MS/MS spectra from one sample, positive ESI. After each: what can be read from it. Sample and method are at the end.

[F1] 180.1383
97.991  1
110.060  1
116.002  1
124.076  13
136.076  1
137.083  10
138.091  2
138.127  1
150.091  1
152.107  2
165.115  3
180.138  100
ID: Composition C11H18NO+; not identified further. It comes off at 521 s.
Fragment ions: 180.138 precursor | 165.115 C10H15NO+• | 152.107 C9H14NO+ (C2H4 lost) | 150.091 C9H12NO+ (C2H6 lost) | 138.127 C9H16N+ (C2H2O lost) | 138.091 C8H12NO+ (C3H6 lost) | 137.083 C8H11NO+• | 136.076 C8H10NO+ (C3H8 lost) | 124.076 C7H10NO+ (C4H8 lost) | 110.060 C6H8NO+ (C5H10 lost)

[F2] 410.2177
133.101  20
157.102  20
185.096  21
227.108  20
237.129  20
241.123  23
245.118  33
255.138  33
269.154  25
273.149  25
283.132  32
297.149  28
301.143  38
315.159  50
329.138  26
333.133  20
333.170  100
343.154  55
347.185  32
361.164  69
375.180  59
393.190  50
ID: Likely formula C21H28O7 ([M+NH4]+, ion C21H32NO7+). It comes off at 531 s.
Fragment ions: 393.190 C21H29O7+ (NH3 lost) | 375.180 C21H27O6+ (H2O + NH3 lost) | 361.164 C20H25O6+ (CH7NO lost) | 347.185 C20H27O5+ (CH5NO2 lost) | 343.154 C20H23O5+ (CH9NO2 lost) | 333.170 C19H25O5+ (C2H7NO2 lost) | 333.133 C18H21O6+ (C3H11NO lost) | 329.138 C19H21O5+ (C2H11NO2 lost) | 315.159 C19H23O4+ (C2H9NO3 lost) | 301.143 C18H21O4+ | 297.149 C19H21O3+ | 283.132 C18H19O3+ | 273.149 C17H21O3+ | 269.154 C18H21O2+ | 245.118 C15H17O3+ | 185.096 C13H13O+ | 157.102 C12H13+ | 133.101 C10H13+

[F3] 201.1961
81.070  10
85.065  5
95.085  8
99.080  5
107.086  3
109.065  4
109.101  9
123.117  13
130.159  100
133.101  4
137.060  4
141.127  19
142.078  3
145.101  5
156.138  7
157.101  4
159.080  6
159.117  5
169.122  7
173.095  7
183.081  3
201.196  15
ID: Likely formula C11H24N2O ([M+H]+, ion C11H25N2O+). It comes off at 533 s.
Fragment ions: 201.196 precursor | 156.138 C9H18NO+ (C2H7N lost) | 141.127 C9H17O+ (C2H8N2 lost) | 130.159 C8H20N+ (C3H5NO lost) | 123.117 C9H15+ (C2H10N2O lost) | 109.101 C8H13+ (C3H12N2O lost) | 109.065 C7H9O+ (C4H16N2 lost) | 99.080 C6H11O+ | 95.085 C7H11+ | 85.065 C5H9O+ | 81.070 C6H9+

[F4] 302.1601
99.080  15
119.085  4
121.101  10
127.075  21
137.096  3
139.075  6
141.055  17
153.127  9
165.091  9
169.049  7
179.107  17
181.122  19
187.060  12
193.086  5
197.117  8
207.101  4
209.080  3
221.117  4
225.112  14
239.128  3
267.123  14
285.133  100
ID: Likely formula C14H20O6 ([M+NH4]+, ion C14H24NO6+). It comes off at 535 s.
Fragment ions: 285.133 C14H21O6+ (NH3 lost) | 267.123 C14H19O5+ (H2O + NH3 lost) | 225.112 C12H17O4+ (C2H7NO2 lost) | 197.117 C11H17O3+ | 193.086 C11H13O3+ | 187.060 C8H11O5+ | 181.122 C11H17O2+ | 179.107 C11H15O2+ | 169.049 C8H9O4+ | 165.091 C10H13O2+ | 153.127 C10H17O+ | 141.055 C7H9O3+ | 139.075 C8H11O2+ | 127.075 C7H11O2+ | 121.101 C9H13+ | 99.080 C6H11O+

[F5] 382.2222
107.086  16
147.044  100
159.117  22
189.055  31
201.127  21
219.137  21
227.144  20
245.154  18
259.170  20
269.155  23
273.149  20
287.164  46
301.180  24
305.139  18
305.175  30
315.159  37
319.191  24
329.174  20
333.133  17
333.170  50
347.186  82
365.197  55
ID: Likely formula C20H28O6 ([M+NH4]+, ion C20H32NO6+). It comes off at 538 s.
Fragment ions: 365.197 C20H29O6+ (NH3 lost) | 347.186 C20H27O5+ (H2O + NH3 lost) | 333.170 C19H25O5+ (CH7NO lost) | 329.174 C20H25O4+ (2 H2O + NH3 lost) | 319.191 C19H27O4+ (CH5NO2 lost) | 315.159 C19H23O4+ (CH9NO2 lost) | 305.175 C18H25O4+ (C2H7NO2 lost) | 305.139 C17H21O5+ (C3H11NO lost) | 301.180 C19H25O3+ (CH7NO3 lost) | 287.164 C18H23O3+ (C2H9NO3 lost) | 273.149 C17H21O3+ | 259.170 C17H23O2+ | 245.154 C16H21O2+ | 201.127 C14H17O+ | 189.055 C11H9O3+ | 159.117 C12H15+ | 147.044 C9H7O2+ | 107.086 C8H11+

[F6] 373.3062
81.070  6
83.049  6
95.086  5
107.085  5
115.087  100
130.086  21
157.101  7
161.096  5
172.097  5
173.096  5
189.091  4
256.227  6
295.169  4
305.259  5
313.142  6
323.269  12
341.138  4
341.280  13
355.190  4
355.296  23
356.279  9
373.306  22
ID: Likely formula C20H40N2O4 ([M+H]+, ion C20H41N2O4+). Likely class: Carboxylic acids and derivatives. It comes off at 539 s.
Fragment ions: 373.306 precursor | 356.279 C20H38NO4+ (NH3 lost) | 355.296 C20H39N2O3+ (H2O lost) | 341.280 C19H37N2O3+ (CH4O lost) | 323.269 C19H35N2O2+ (CH6O2 lost) | 305.259 C19H33N2O+ (CH8O3 lost) | 256.227 C15H30NO2+ | 189.091 C12H13O2+ | 173.096 C12H13O+ | 172.097 C8H14NO3+ | 161.096 C11H13O+ | 157.101 C12H13+ | 130.086 C6H12NO2+ | 115.087 C5H11N2O+ | 107.085 C8H11+ | 95.086 C7H11+ | 83.049 C5H7O+ | 81.070 C6H9+
Structure candidates for C20H40N2O4 [M+H]+, most likely first: CCCCCCCCCCCCC(O)CC(=O)NC(CCCN)C(=O)O (in silico) (6%) | something else (94%)

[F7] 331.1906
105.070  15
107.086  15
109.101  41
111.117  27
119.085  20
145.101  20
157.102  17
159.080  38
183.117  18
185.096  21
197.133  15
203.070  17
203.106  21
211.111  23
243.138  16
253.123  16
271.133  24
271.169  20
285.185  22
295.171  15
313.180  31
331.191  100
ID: Composition C20H27O4+; not identified further. It comes off at 539 s.
Fragment ions: 331.191 precursor | 313.180 C20H25O3+ (H2O lost) | 285.185 C19H25O2+ (CH2O2 lost) | 271.169 C18H23O2+ (C2H4O2 lost) | 271.133 C17H19O3+ (C3H8O lost) | 243.138 C16H19O2+ (C4H8O2 lost) | 211.111 C15H15O+ | 203.106 C13H15O2+ | 203.070 C12H11O3+ | 197.133 C15H17+ | 185.096 C13H13O+ | 183.117 C14H15+ | 159.080 C11H11O+ | 157.102 C12H13+ | 145.101 C11H13+ | 119.085 C9H11+ | 111.117 C8H15+ | 109.101 C8H13+ | 107.086 C8H11+ | 105.070 C8H9+

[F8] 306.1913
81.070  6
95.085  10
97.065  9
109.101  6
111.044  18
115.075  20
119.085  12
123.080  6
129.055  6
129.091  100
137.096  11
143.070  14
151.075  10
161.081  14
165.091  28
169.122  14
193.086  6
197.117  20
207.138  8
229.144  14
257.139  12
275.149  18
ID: Composition C14H28NO6+; not identified further. It comes off at 540 s.
Fragment ions: 275.149 C13H23O6+ (CH5N lost) | 257.139 C13H21O5+ (CH7NO lost) | 229.144 C12H21O4+ (C2H7NO2 lost) | 207.138 C13H19O2+ (CH9NO4 lost) | 197.117 C11H17O3+ | 193.086 C11H13O3+ | 169.122 C10H17O2+ | 165.091 C10H13O2+ | 161.081 C7H13O4+ | 151.075 C9H11O2+ | 143.070 C7H11O3+ | 137.096 C9H13O+ | 129.091 C7H13O2+ | 129.055 C6H9O3+ | 123.080 C8H11O+ | 119.085 C9H11+ | 115.075 C6H11O2+ | 111.044 C6H7O2+ | 109.101 C8H13+ | 97.065 C6H9O+ | 95.085 C7H11+ | 81.070 C6H9+

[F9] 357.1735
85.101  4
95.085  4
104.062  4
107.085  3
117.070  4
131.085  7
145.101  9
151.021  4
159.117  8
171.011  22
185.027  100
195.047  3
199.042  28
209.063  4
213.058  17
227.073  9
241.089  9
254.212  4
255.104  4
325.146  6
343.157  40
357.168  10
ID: Likely formula C18H28O5S ([M+H]+, ion C18H29O5S+). It comes off at 541 s.
Fragment ions: 343.157 C17H27O5S+ (CH2 lost) | 325.146 C17H25O4S+ (CH4O lost) | 241.089 C12H17O3S+ | 227.073 C11H15O3S+ | 213.058 C10H13O3S+ | 209.063 C11H13O2S+ | 199.042 C9H11O3S+ | 185.027 C8H9O3S+ | 171.011 C7H7O3S+ | 159.117 C12H15+ | 151.021 C8H7OS+ | 145.101 C11H13+ | 131.085 C10H11+

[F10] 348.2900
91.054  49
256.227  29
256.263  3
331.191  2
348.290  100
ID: Composition C22H38NO2+; not identified further. It comes off at 545 s.
Fragment ions: 348.290 precursor | 256.263 C16H34NO+ (C6H4O lost) | 256.227 C15H30NO2+ (C7H8 lost) | 91.054 C7H7+

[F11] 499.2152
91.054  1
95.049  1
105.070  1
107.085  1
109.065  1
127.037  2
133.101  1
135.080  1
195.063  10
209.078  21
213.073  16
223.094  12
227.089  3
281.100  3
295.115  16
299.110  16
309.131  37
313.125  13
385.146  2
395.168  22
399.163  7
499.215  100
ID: Likely formula C22H36O11 ([M+Na]+, ion C22H36NaO11+). It comes off at 549 s.
Fragment ions: 499.215 precursor | 399.163 C17H28NaO9+ | 395.168 C18H28NaO8+ | 385.146 C16H26NaO9+ | 313.125 C13H22NaO7+ | 309.131 C14H22NaO6+ | 299.110 C12H20NaO7+ | 295.115 C13H20NaO6+ | 281.100 C12H18NaO6+ | 227.089 C9H16NaO5+ | 223.094 C10H16NaO4+ | 213.073 C8H14NaO5+ | 209.078 C9H14NaO4+ | 195.063 C8H12NaO4+ | 127.037 C4H8NaO3+

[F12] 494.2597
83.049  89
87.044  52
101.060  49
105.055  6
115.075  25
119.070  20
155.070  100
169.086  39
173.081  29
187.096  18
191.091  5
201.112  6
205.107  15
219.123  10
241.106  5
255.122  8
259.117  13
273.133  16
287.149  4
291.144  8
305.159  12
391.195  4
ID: Likely formula C22H36O11 ([M+NH4]+, ion C22H40NO11+). Likely class: Carboxylic acids and derivatives. It comes off at 550 s.
Fragment ions: 305.159 C14H25O7+ | 291.144 C13H23O7+ | 273.133 C13H21O6+ | 259.117 C12H19O6+ | 255.122 C13H19O5+ | 241.106 C12H17O5+ | 219.123 C10H19O5+ | 205.107 C9H17O5+ | 201.112 C10H17O4+ | 191.091 C8H15O5+ | 187.096 C9H15O4+ | 173.081 C8H13O4+ | 169.086 C9H13O3+ | 155.070 C8H11O3+ | 119.070 C5H11O3+ | 115.075 C6H11O2+ | 105.055 C4H9O3+ | 101.060 C5H9O2+ | 87.044 C4H7O2+ | 83.049 C5H7O+

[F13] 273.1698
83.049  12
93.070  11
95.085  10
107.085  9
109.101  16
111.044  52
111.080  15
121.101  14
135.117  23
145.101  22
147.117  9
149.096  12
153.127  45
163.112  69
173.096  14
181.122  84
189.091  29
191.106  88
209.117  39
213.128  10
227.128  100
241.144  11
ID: Likely formula C14H24O5 ([M+H]+, ion C14H25O5+). It comes off at 550 s.
Fragment ions: 241.144 C13H21O4+ (CH4O lost) | 227.128 C12H19O4+ (C2H6O lost) | 209.117 C12H17O3+ (C2H8O2 lost) | 191.106 C12H15O2+ (C2H10O3 lost) | 189.091 C12H13O2+ (C2H12O3 lost) | 181.122 C11H17O2+ (C3H8O3 lost) | 173.096 C12H13O+ | 163.112 C11H15O+ | 153.127 C10H17O+ | 149.096 C10H13O+ | 147.117 C11H15+ | 145.101 C11H13+ | 135.117 C10H15+ | 121.101 C9H13+ | 111.080 C7H11O+ | 111.044 C6H7O2+ | 109.101 C8H13+ | 107.085 C8H11+ | 95.085 C7H11+ | 93.070 C7H9+ | 83.049 C5H7O+

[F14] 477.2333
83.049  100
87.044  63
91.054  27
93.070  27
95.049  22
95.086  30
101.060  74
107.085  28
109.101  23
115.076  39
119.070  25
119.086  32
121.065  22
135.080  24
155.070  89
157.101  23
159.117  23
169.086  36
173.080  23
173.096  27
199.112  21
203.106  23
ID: Likely formula C22H36O11 ([M+H]+, ion C22H37O11+). Another ion of the same compound would help confirm this. It comes off at 551 s.
Fragment ions: 203.106 C13H15O2+ | 199.112 C14H15O+ | 173.096 C12H13O+ | 173.080 C8H13O4+ | 169.086 C9H13O3+ | 159.117 C12H15+ | 157.101 C12H13+ | 155.070 C8H11O3+ | 135.080 C9H11O+ | 121.065 C8H9O+ | 119.086 C9H11+ | 119.070 C5H11O3+ | 115.076 C6H11O2+ | 109.101 C8H13+ | 107.085 C8H11+ | 101.060 C5H9O2+ | 95.086 C7H11+ | 95.049 C6H7O+ | 93.070 C7H9+ | 91.054 C7H7+ | 87.044 C4H7O2+ | 83.049 C5H7O+

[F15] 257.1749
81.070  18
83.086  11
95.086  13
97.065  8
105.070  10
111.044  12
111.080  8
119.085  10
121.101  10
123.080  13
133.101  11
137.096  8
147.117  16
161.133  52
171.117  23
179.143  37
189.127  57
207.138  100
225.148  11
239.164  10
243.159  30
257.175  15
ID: Composition C14H25O4+; not identified further. It comes off at 553 s.
Fragment ions: 257.175 precursor | 243.159 C13H23O4+ (CH2 lost) | 239.164 C14H23O3+ (H2O lost) | 225.148 C13H21O3+ (CH4O lost) | 207.138 C13H19O2+ (CH6O2 lost) | 189.127 C13H17O+ (CH8O3 lost) | 179.143 C12H19O+ (C2H6O3 lost) | 171.117 C13H15+ (CH10O4 lost) | 161.133 C12H17+ (C2H8O4 lost) | 147.117 C11H15+ | 137.096 C9H13O+ | 133.101 C10H13+ | 123.080 C8H11O+ | 121.101 C9H13+ | 119.085 C9H11+ | 111.080 C7H11O+ | 111.044 C6H7O2+ | 105.070 C8H9+ | 97.065 C6H9O+ | 95.086 C7H11+ | 83.086 C6H11+ | 81.070 C6H9+

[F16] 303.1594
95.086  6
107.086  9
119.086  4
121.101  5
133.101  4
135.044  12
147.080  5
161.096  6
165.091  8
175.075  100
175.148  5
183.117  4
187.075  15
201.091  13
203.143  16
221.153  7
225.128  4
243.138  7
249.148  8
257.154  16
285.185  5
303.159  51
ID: Composition C18H23O4+; not identified further. Likely class: Prenol lipids. It comes off at 554 s.
Fragment ions: 303.159 precursor | 257.154 C17H21O2+ (CH2O2 lost) | 249.148 C15H21O3+ (C3H2O lost) | 243.138 C16H19O2+ (C2H4O2 lost) | 225.128 C16H17O+ (C2H6O3 lost) | 221.153 C14H21O2+ (C4H2O2 lost) | 203.143 C14H19O+ | 201.091 C13H13O2+ | 187.075 C12H11O2+ | 175.148 C13H19+ | 175.075 C11H11O2+ | 165.091 C10H13O2+ | 161.096 C11H13O+ | 147.080 C10H11O+ | 135.044 C8H7O2+ | 121.101 C9H13+ | 119.086 C9H11+ | 107.086 C8H11+ | 95.086 C7H11+

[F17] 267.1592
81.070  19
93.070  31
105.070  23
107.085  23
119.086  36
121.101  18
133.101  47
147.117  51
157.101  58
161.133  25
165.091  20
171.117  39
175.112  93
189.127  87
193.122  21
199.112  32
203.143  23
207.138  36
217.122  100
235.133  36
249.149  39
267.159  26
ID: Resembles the [M+H]+ spectrum of a known compound (CC1C(=O)OC2C1CCC1(C)C(=O)C(=O)C(O)C(C)C21, m/z 281.1384); the precursor differs by +H2 -O. Ion C15H23O4+, neutral C15H22O4. The link is tentative. It comes off at 555 s.
Fragment ions: 267.159 precursor | 249.149 C15H21O3+ (H2O lost) | 235.133 C14H19O3+ (CH4O lost) | 217.122 C14H17O2+ (CH6O2 lost) | 207.138 C13H19O2+ (C2H4O2 lost) | 203.143 C14H19O+ (CH2O2 + H2O lost) | 199.112 C14H15O+ (CH8O3 lost) | 189.127 C13H17O+ (C2H6O3 lost) | 175.112 C12H15O+ (C3H8O3 lost) | 171.117 C13H15+ (C2H8O4 lost) | 165.091 C10H13O2+ | 161.133 C12H17+ | 157.101 C12H13+ | 147.117 C11H15+ | 133.101 C10H13+ | 121.101 C9H13+ | 119.086 C9H11+ | 107.085 C8H11+ | 105.070 C8H9+ | 93.070 C7H9+ | 81.070 C6H9+

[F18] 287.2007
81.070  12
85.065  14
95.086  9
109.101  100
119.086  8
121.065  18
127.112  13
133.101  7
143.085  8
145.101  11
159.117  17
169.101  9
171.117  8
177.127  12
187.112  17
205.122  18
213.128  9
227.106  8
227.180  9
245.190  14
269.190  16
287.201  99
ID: Composition C19H27O2+; not identified further. It comes off at 558 s.
Fragment ions: 287.201 precursor | 269.190 C19H25O+ (H2O lost) | 245.190 C17H25O+ (C2H2O lost) | 227.180 C17H23+ (C2H4O2 lost) | 213.128 C15H17O+ (C4H10O lost) | 205.122 C13H17O2+ (C6H10 lost) | 187.112 C13H15O+ | 177.127 C12H17O+ | 171.117 C13H15+ | 169.101 C13H13+ | 159.117 C12H15+ | 145.101 C11H13+ | 143.085 C11H11+ | 133.101 C10H13+ | 127.112 C8H15O+ | 121.065 C8H9O+ | 119.086 C9H11+ | 109.101 C8H13+ | 95.086 C7H11+ | 85.065 C5H9O+ | 81.070 C6H9+

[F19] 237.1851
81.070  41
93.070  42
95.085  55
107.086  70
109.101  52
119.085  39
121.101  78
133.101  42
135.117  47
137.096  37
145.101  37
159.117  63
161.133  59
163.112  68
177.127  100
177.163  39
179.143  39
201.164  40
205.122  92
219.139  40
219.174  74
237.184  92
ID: Composition C15H25O2+; not identified further. It comes off at 558 s.
Fragment ions: 237.184 precursor | 219.174 C15H23O+ (H2O lost) | 201.164 C15H21+ (2 H2O lost) | 179.143 C12H19O+ (C3H6O lost) | 177.163 C13H21+ (C2H4O2 lost) | 177.127 C12H17O+ (C3H8O lost) | 163.112 C11H15O+ (C4H10O lost) | 161.133 C12H17+ (C3H8O2 lost) | 159.117 C12H15+ (C3H10O2 lost) | 137.096 C9H13O+ | 135.117 C10H15+ | 133.101 C10H13+ | 121.101 C9H13+ | 119.085 C9H11+ | 109.101 C8H13+ | 107.086 C8H11+ | 95.085 C7H11+ | 93.070 C7H9+ | 81.070 C6H9+

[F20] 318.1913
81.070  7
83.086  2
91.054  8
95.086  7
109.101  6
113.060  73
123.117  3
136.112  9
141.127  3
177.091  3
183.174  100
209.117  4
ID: Likely formula C15H24O6 ([M+NH4]+, ion C15H28NO6+). It comes off at 559 s.
Fragment ions: 183.174 C12H23O+ | 113.060 C6H9O2+ | 109.101 C8H13+ | 95.086 C7H11+ | 91.054 C7H7+ | 81.070 C6H9+

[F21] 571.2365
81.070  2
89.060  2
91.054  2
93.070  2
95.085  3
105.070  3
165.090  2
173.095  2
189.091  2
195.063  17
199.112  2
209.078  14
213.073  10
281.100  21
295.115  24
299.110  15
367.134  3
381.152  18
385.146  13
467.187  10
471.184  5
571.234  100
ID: Likely formula C25H40O13 ([M+Na]+, ion C25H40NaO13+). Likely class: Carboxylic acids and derivatives. It comes off at 560 s.
Fragment ions: 571.234 precursor | 471.184 C20H32NaO11+ | 385.146 C16H26NaO9+ | 381.152 C17H26NaO8+ | 299.110 C12H20NaO7+ | 295.115 C13H20NaO6+ | 281.100 C12H18NaO6+ | 213.073 C8H14NaO5+ | 209.078 C9H14NaO4+ | 199.112 C14H15O+ | 195.063 C8H12NaO4+ | 189.091 C12H13O2+ | 173.095 C12H13O+ | 165.090 C10H13O2+ | 105.070 C8H9+ | 95.085 C7H11+ | 93.070 C7H9+ | 91.054 C7H7+ | 89.060 C4H9O2+ | 81.070 C6H9+
Structure candidates for C25H40O13 [M+Na]+, most likely first: COC(=O)CC(C)OC(=O)CC(C)OC(=O)CC(C)OC(=O)CC(C)OC(=O)CC(C)OC(=O)CC(C)O (in silico) (18%) | CCC(O)C(=O)OC(CC)C(=O)OC(CC)C(=O)OC(CC)C(=O)OC(CC)C(=O)OC(CC)C(=O)OC (4%) | something else (78%)

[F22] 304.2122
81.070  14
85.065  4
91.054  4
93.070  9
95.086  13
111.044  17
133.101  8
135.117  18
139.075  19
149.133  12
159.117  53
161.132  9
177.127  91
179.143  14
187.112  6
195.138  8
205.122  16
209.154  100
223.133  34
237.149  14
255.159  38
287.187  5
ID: Composition C15H30NO5+; not identified further. It comes off at 560 s.
Fragment ions: 255.159 C14H23O4+ (CH7NO lost) | 237.149 C14H21O3+ (CH9NO2 lost) | 223.133 C13H19O3+ (C2H11NO2 lost) | 209.154 C13H21O2+ (C2H9NO3 lost) | 205.122 C13H17O2+ (C2H13NO3 lost) | 195.138 C12H19O2+ | 187.112 C13H15O+ | 179.143 C12H19O+ | 177.127 C12H17O+ | 161.132 C12H17+ | 159.117 C12H15+ | 149.133 C11H17+ | 139.075 C8H11O2+ | 135.117 C10H15+ | 133.101 C10H13+ | 111.044 C6H7O2+ | 95.086 C7H11+ | 93.070 C7H9+ | 91.054 C7H7+ | 85.065 C5H9O+ | 81.070 C6H9+

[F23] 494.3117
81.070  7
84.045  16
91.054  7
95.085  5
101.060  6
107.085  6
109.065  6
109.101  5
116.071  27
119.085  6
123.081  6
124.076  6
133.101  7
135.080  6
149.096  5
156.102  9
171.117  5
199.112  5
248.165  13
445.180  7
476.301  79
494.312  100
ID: Composition C27H44NO7+; not identified further. It comes off at 560 s.
Fragment ions: 494.312 precursor | 476.301 C27H42NO6+ (H2O lost) | 248.165 C15H22NO2+ | 199.112 C14H15O+ | 171.117 C13H15+ | 156.102 C8H14NO2+ | 149.096 C10H13O+ | 135.080 C9H11O+ | 133.101 C10H13+ | 124.076 C7H10NO+ | 123.081 C8H11O+ | 119.085 C9H11+ | 116.071 C5H10NO2+ | 109.101 C8H13+ | 109.065 C7H9O+ | 107.085 C8H11+ | 101.060 C5H9O2+ | 95.085 C7H11+ | 91.054 C7H7+ | 84.045 C4H6NO+ | 81.070 C6H9+

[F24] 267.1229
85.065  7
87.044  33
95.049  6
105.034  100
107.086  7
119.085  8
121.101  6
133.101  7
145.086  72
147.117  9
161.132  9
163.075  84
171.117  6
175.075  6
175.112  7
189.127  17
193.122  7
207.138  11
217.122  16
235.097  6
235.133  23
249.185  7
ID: Likely formula C14H18O5 ([M+H]+, ion C14H19O5+). It comes off at 565 s.
Fragment ions: 235.097 C13H15O4+ (CH4O lost) | 193.122 C12H17O2+ (C2H2O3 lost) | 189.127 C13H17O+ (CH2O4 lost) | 175.112 C12H15O+ (C2H4O4 lost) | 175.075 C11H11O2+ (C3H8O3 lost) | 171.117 C13H15+ (CH4O5 lost) | 163.075 C10H11O2+ | 161.132 C12H17+ | 147.117 C11H15+ | 145.086 C7H13O3+ | 133.101 C10H13+ | 121.101 C9H13+ | 119.085 C9H11+ | 107.086 C8H11+ | 105.034 C7H5O+ | 95.049 C6H7O+ | 87.044 C4H7O2+ | 85.065 C5H9O+

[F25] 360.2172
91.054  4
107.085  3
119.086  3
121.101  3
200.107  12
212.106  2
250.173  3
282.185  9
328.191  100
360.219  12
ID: Composition C21H30NO4+; not identified further. It comes off at 566 s.
Fragment ions: 360.219 precursor | 328.191 C20H26NO3+ (CH4O lost) | 282.185 C19H24NO+ (C2H6O3 lost) | 200.107 C13H14NO+ | 91.054 C7H7+

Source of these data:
Source given for the study: environmental samples
Mass spectrometer: Q Exactive
Preparation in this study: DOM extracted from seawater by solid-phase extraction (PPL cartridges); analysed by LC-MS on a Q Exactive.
Extract: solid-phase extraction (PPL)
Material: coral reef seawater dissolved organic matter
Setting: coral reef
Method: Q Exactive LC-MS
Dataset: DOM - Curacao Coral Reef
Accession: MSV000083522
